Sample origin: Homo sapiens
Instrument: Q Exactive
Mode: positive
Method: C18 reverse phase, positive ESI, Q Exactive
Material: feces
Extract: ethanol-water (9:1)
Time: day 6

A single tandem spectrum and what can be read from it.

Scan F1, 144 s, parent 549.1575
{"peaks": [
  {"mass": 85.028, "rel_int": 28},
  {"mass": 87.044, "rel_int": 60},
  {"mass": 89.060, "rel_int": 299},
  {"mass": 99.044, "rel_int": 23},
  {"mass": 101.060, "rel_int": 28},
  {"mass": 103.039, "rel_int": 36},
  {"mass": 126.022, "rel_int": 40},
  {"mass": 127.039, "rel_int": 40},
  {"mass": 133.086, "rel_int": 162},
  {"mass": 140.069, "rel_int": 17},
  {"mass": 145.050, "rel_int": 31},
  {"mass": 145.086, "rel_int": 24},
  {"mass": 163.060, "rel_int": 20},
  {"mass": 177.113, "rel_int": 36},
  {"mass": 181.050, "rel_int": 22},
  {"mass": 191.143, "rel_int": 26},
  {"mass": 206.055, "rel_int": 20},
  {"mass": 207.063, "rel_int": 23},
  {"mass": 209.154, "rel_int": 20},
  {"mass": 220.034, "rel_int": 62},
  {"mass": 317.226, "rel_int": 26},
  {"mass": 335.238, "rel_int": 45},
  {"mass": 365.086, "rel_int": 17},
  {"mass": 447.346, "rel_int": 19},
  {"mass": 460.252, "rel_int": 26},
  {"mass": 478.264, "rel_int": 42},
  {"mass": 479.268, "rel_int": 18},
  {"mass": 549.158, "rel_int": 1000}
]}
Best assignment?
Ion C24H30NaO13+, likely [M+Na]+ of C24H30O13; structure open.
Structure candidates for C24H30O13 [M+Na]+, most likely first: COc1cc(C(=O)OCC2OC(Oc3c(OC)cc(CO)cc3OC)C(O)C(O)C2O)cc(OC)c1O (in silico) 8% | COc1cc(C(=O)OCC2OC(Oc3cc(OC)c(OC)c(OC)c3)C(O)C(O)C2O)cc(OC)c1O 5% | COc1cc(OC)c(OC2OC(COC(=O)c3cc(OC)c(O)c(OC)c3)C(O)C(O)C2O)c(OC)c1 (in silico) 3% | not listed 84%
Peak assignments: 549.158 = C24H30NaO13+ (precursor) | 220.034 = C9H9NaO5+• | 209.154 = C13H21O2+ | 207.063 = C9H12NaO4+ | 191.143 = C13H19O+ | 181.050 = C9H9O4+ | 177.113 = C8H17O4+ | 163.060 = C6H11O5+ | 145.086 = C7H13O3+ | 145.050 = C6H9O4+ | 133.086 = C6H13O3+ | 127.039 = C6H7O3+ | 103.039 = C4H7O3+ | 101.060 = C5H9O2+ | 99.044 = C5H7O2+ | 89.060 = C4H9O2+ | 87.044 = C4H7O2+ | 85.028 = C4H5O2+
